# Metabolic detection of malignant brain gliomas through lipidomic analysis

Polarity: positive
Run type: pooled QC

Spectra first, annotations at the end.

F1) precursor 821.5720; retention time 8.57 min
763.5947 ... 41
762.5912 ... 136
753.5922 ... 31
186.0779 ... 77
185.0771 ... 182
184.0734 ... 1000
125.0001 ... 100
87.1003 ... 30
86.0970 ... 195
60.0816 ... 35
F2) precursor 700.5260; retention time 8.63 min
559.5065 ... 47
364.2614 ... 332 = C18H39NO4P+
338.2768 ... 174
337.2739 ... 1000 = C21H37O3+
279.2696 ... 37
266.2839 ... 52 = C18H36N+
135.1174 ... 37
133.1015 ... 36
109.1016 ... 138 = C8H13+
97.1017 ... 35
97.0657 ... 38
95.0862 ... 252 = C7H11+
93.0704 ... 113 = C7H9+
83.0861 ... 54 = C6H11+
81.0706 ... 230 = C6H9+
79.0549 ... 47 = C6H7+
69.0707 ... 155 = C5H9+
67.0550 ... 222 = C5H7+
F3) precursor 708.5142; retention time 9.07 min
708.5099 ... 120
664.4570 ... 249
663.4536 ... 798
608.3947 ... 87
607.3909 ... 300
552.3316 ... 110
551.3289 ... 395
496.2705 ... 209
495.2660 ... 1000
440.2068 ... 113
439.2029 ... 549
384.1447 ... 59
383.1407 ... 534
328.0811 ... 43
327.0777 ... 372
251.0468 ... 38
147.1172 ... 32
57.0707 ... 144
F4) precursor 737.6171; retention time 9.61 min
369.3505 ... 21
184.0725 ... 26
88.1126 ... 300 = C5H14N+
74.0971 ... 350 = C4H12N+
59.0612 ... 1000 = C2H7N2+
F5) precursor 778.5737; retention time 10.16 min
392.2945 ... 376
387.2890 ... 1000 = C25H39O3+
361.2752 ... 312 = C23H37O3+
184.0734 ... 744 = C5H15NO4P+
121.1014 ... 104 = C9H13+
119.0859 ... 212 = C9H11+
116.1436 ... 729 = C7H18N+
107.0856 ... 151 = C8H11+
105.0704 ... 172 = C8H9+
95.0862 ... 314 = C7H11+
93.0705 ... 310 = C7H9+
91.0547 ... 254 = C7H7+
81.0705 ... 333 = C6H9+
79.0549 ... 249 = C6H7+
69.0708 ... 157 = C5H9+
67.0549 ... 318 = C5H7+
59.0612 ... 612
59.0499 ... 90 = C3H7O+
F6) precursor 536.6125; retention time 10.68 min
536.6130 ... 1000 = C37H78N+ precursor
299.0629 ... 20
285.3366 ... 5
284.3316 ... 59 = C19H42N+
282.2791 ... 20
270.3154 ... 8 = C18H40N+
167.0561 ... 7
91.0581 ... 5
89.1159 ... 53
88.1127 ... 197 = C5H14N+
85.1018 ... 22 = C6H13+
71.0863 ... 46 = C5H11+
59.0613 ... 8
57.0707 ... 46 = C4H9+
F7) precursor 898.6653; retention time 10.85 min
898.6664 ... 1000 = C52H94NNaO7P+ precursor
840.5991 ... 85 = C49H86NaO7P+•
839.5910 ... 380 = C49H85NaO7P+ (C3H9N lost)
716.6049 ... 66
715.6035 ... 153
184.0735 ... 229
146.9818 ... 593 = C2H5NaO4P+
109.1017 ... 135 = C8H13+
97.1017 ... 80 = C7H13+
95.0861 ... 345 = C7H11+
93.0707 ... 68 = C7H9+
88.1127 ... 129 = C5H14N+
86.0970 ... 511 = C5H12N+
83.0863 ... 144 = C6H11+
81.0706 ... 332 = C6H9+
71.0738 ... 117
69.0707 ... 183 = C5H9+
67.0550 ... 327 = C5H7+
F8) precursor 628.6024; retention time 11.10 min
628.6025 ... 444 = C42H78NO2+ precursor
610.5928 ... 90 = C42H76NO+ (H2O lost)
467.4096 ... 59
282.2790 ... 66 = C18H36NO+
280.2631 ... 124 = C18H34NO+
265.2711 ... 75
264.2684 ... 674 = C18H34N+
263.2562 ... 109
262.2526 ... 1000 = C18H32N+
252.2680 ... 61 = C17H34N+
250.2523 ... 81 = C17H32N+
95.0861 ... 97 = C7H11+
83.0861 ... 62 = C6H11+
82.0656 ... 141 = C5H8N+
81.0705 ... 70 = C6H9+
71.0862 ... 58 = C5H11+
67.0550 ... 91 = C5H7+
57.0706 ... 66 = C4H9+
F9) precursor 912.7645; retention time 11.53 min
878.7278 ... 406 = C56H96NO6+ (CH6O lost)
877.7281 ... 949 = C57H97O6+ (H2O + NH3 lost)
601.5203 ... 326 = C39H69O4+
595.4739 ... 364 = C39H63O4+
259.2057 ... 572 = C18H27O+
133.1014 ... 395 = C10H13+
121.1015 ... 348 = C9H13+
119.0859 ... 329 = C9H11+
109.1016 ... 442 = C8H13+
107.0860 ... 412 = C8H11+
105.0704 ... 375 = C8H9+
95.0861 ... 920 = C7H11+
93.0704 ... 549 = C7H9+
91.0548 ... 414 = C7H7+
81.0706 ... 1000 = C6H9+
79.0550 ... 424 = C6H7+
69.0707 ... 426 = C5H9+
67.0550 ... 921 = C5H7+
F10) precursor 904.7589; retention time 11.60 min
631.4947 ... 280 = C39H67O6+
613.4835 ... 318
575.5030 ... 574 = C37H67O4+
293.2110 ... 583 = C18H29O3+
277.2158 ... 285 = C18H29O2+
121.1014 ... 336 = C9H13+
109.1017 ... 397 = C8H13+
107.0861 ... 332 = C8H11+
102.1283 ... 259
95.0861 ... 912 = C7H11+
93.0705 ... 544 = C7H9+
91.0547 ... 268 = C7H7+
83.0861 ... 396 = C6H11+
81.0705 ... 1000 = C6H9+
79.0550 ... 436 = C6H7+
71.0863 ... 316 = C5H11+
69.0706 ... 456 = C5H9+
67.0550 ... 883 = C5H7+
F11) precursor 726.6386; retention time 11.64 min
658.6110 ... 102
370.3549 ... 158
369.3516 ... 1000 = C27H45+
175.1485 ... 69 = C13H19+
161.1327 ... 124 = C12H17+
149.1321 ... 65 = C11H17+
147.1167 ... 171 = C11H15+
135.1170 ... 88 = C10H15+
123.1171 ... 63 = C9H15+
121.1016 ... 58 = C9H13+
109.1013 ... 138 = C8H13+
97.1017 ... 72 = C7H13+
95.0861 ... 117 = C7H11+
88.1127 ... 269
83.0863 ... 69 = C6H11+
81.0705 ... 107 = C6H9+
69.0705 ... 59 = C5H9+
59.0612 ... 106
F12) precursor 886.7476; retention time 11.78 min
615.4990 ... 191 = C39H67O5+
613.4827 ... 514 = C39H65O5+
589.4827 ... 381 = C37H65O5+
587.4662 ... 181 = C37H63O5+
575.5030 ... 390 = C37H67O4+
277.2161 ... 1000 = C18H29O2+
161.1324 ... 154 = C12H17+
151.1117 ... 221 = C10H15O+
121.1014 ... 153 = C9H13+
109.1015 ... 181 = C8H13+
107.0860 ... 224 = C8H11+
95.0860 ... 344 = C7H11+
95.0497 ... 181 = C6H7O+
93.0704 ... 294 = C7H9+
81.0705 ... 433 = C6H9+
79.0549 ... 228 = C6H7+
69.0706 ... 228 = C5H9+
67.0550 ... 367 = C5H7+
F13) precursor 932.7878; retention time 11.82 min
852.7148 ... 393
851.7108 ... 1000 = C55H95O6+ (C2H11NO2 lost)
615.4975 ... 338 = C39H67O5+
603.5355 ... 274 = C39H71O4+
595.4723 ... 270
135.1170 ... 220 = C10H15+
121.1014 ... 339 = C9H13+
109.1015 ... 321 = C8H13+
107.0859 ... 286 = C8H11+
95.0860 ... 698 = C7H11+
93.0704 ... 498 = C7H9+
88.1127 ... 287
83.0861 ... 351 = C6H11+
81.0705 ... 831 = C6H9+
79.0549 ... 368 = C6H7+
71.0862 ... 222 = C5H11+
69.0707 ... 385 = C5H9+
67.0550 ... 587 = C5H7+
F14) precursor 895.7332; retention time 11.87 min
895.7358 ... 1000 = C55H100NaO7+ precursor
639.4957 ... 91 = C39H68NaO5+
613.4807 ... 120
399.3635 ... 77
367.3369 ... 46
319.2239 ... 84 = C18H32NaO3+
301.2164 ... 43
121.1017 ... 44 = C9H13+
109.1014 ... 76 = C8H13+
105.0707 ... 44 = C8H9+
95.0861 ... 139 = C7H11+
93.0705 ... 92 = C7H9+
83.0863 ... 84 = C6H11+
81.0705 ... 129 = C6H9+
79.0549 ... 61 = C6H7+
71.0864 ... 61 = C5H11+
69.0706 ... 71 = C5H9+
67.0550 ... 105 = C5H7+
F15) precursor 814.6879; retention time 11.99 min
599.5031 ... 231 = C39H67O4+
597.4884 ... 266 = C39H65O4+
519.4413 ... 437 = C33H59O4+
517.4260 ... 501 = C33H57O4+
399.3628 ... 458 = C28H47O+
184.0734 ... 985 = C9H12O4+•
121.1015 ... 276 = C9H13+
109.1017 ... 302 = C8H13+
107.0859 ... 269 = C8H11+
95.0861 ... 657 = C7H11+
93.0705 ... 371 = C7H9+
88.1127 ... 356 = C5H14N+
83.0862 ... 284 = C6H11+
81.0705 ... 783 = C6H9+
79.0549 ... 329 = C6H7+
69.0707 ... 252 = C5H9+
67.0550 ... 506 = C5H7+
59.0612 ... 1000
F16) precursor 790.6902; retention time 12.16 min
601.5190 ... 716 = C39H69O4+
494.4288 ... 214
493.4259 ... 1000 = C31H57O4+
491.4096 ... 799 = C31H55O4+
155.1430 ... 190 = C10H19O+
121.1015 ... 185 = C9H13+
109.1016 ... 282 = C8H13+
97.1017 ... 222 = C7H13+
95.0861 ... 849 = C7H11+
93.0703 ... 209 = C7H9+
85.1017 ... 222 = C6H13+
83.0861 ... 296 = C6H11+
81.0705 ... 771 = C6H9+
71.0863 ... 369 = C5H11+
69.0706 ... 353 = C5H9+
67.0550 ... 496 = C5H7+
59.0612 ... 191
57.0707 ... 202 = C4H9+
F17) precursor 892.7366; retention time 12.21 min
597.4875 ... 416 = C39H65O4+
595.4739 ... 284 = C39H63O4+
573.4882 ... 531 = C37H65O4+
399.3614 ... 725 = C28H47O+
133.1014 ... 357 = C10H13+
121.1014 ... 401 = C9H13+
119.0860 ... 261 = C9H11+
109.1017 ... 419 = C8H13+
107.0860 ... 342 = C8H11+
105.0701 ... 307 = C8H9+
95.0861 ... 1000 = C7H11+
93.0705 ... 704 = C7H9+
91.0548 ... 375 = C7H7+
83.0862 ... 279 = C6H11+
81.0706 ... 909 = C6H9+
79.0549 ... 488 = C6H7+
69.0706 ... 320 = C5H9+
67.0550 ... 676 = C5H7+
F18) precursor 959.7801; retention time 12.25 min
923.7531 ... 45
881.7495 ... 88 = C59H97N2O3+ (C2H6O3 lost)
599.4986 ... 37
579.5360 ... 37
173.1331 ... 39
121.1016 ... 82 = C9H13+
109.1017 ... 52 = C8H13+
107.0862 ... 35
102.1284 ... 97 = C6H16N+
95.0862 ... 171 = C7H11+
93.0705 ... 90 = C7H9+
88.1126 ... 1000 = C5H14N+
83.0862 ... 87 = C6H11+
81.0704 ... 148 = C6H9+
79.0549 ... 96 = C6H7+
74.0971 ... 618 = C4H12N+
69.0706 ... 43 = C5H9+
67.0550 ... 107 = C5H7+
F19) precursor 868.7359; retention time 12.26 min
597.4882 ... 534 = C39H65O4+
573.4879 ... 622 = C37H65O4+
571.4720 ... 786 = C37H63O4+
367.3356 ... 224 = C27H43+
135.1169 ... 238 = C10H15+
123.1170 ... 191 = C9H15+
121.1014 ... 341 = C9H13+
109.1016 ... 332 = C8H13+
107.0860 ... 301 = C8H11+
105.0704 ... 192 = C8H9+
95.0860 ... 816 = C7H11+
93.0704 ... 498 = C7H9+
88.1126 ... 408
83.0862 ... 276 = C6H11+
81.0705 ... 1000 = C6H9+
79.0549 ... 359 = C6H7+
69.0706 ... 397 = C5H9+
67.0550 ... 789 = C5H7+
F20) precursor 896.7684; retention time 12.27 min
601.5109 ... 207
600.5058 ... 560
599.4979 ... 550
598.4911 ... 923
597.4873 ... 382 = C39H65O4+
135.1169 ... 196 = C10H15+
123.1169 ... 189 = C9H15+
121.1014 ... 303 = C9H13+
109.1015 ... 387 = C8H13+
107.0859 ... 276 = C8H11+
105.0701 ... 190 = C8H9+
95.0860 ... 705 = C7H11+
93.0704 ... 546 = C7H9+
91.0546 ... 285 = C7H7+
81.0705 ... 1000 = C6H9+
79.0548 ... 399 = C6H7+
69.0706 ... 287 = C5H9+
67.0550 ... 887 = C5H7+

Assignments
F1 (821.5720): Unknown.
F2 (700.5260): Composition C39H75NO7P+; not identified further. Class: Glycerophospholipids.
F3 (708.5142): No confident match or formula.
F4 (737.6171): Composition C40H86N2O7P+; not identified further. This ion alone may not settle the call.
F5 (778.5737): Composition C45H81NO7P+; not identified further. Class: Glycerophospholipids.
F6 (536.6125): Composition C37H78N+; not identified further. Class: Organonitrogen compounds.
F7 (898.6653): Lipid PC O-44:6 (C52H94NO7P, [M+Na]+); chains and positions are not fixed. This ion alone may not settle the call.
F8 (628.6024): Fragments are those of a ceramide. Mass fits Cer 42:3;O2, C42H79NO3, as [M+H-H2O]+. Only the total of carbons and double bonds is known.
F9 (912.7645): Composition C57H102NO7+; not identified further. Class: Glycerolipids.
F10 (904.7589): Composition C55H102NO8+; not identified further.
F11 (726.6386): Composition C47H84NO4+; not identified further. Class: Steroids and steroid derivatives.
F12 (886.7476): Ion formula probably C55H100NO7+.
F13 (932.7878): Composition C57H106NO8+; not identified further. Class: Glycerolipids.
F14 (895.7332): Ion formula probably C55H100NaO7+.
F15 (814.6879): Formula only (level 4): ion C51H92NO6+; adduct uncertain.
F16 (790.6902): Composition C49H92NO6+; not identified further. Class: Glycerolipids.
F17 (892.7366): Composition C57H98NO6+; not identified further. Class: Glycerolipids.
F18 (959.7801): Composition C61H103N2O6+; not identified further. This ion alone may not settle the call.
F19 (868.7359): Composition C55H98NO6+; not identified further. Class: Glycerolipids.
F20 (896.7684): Composition C57H102NO6+; not identified further. Class: Glycerolipids.
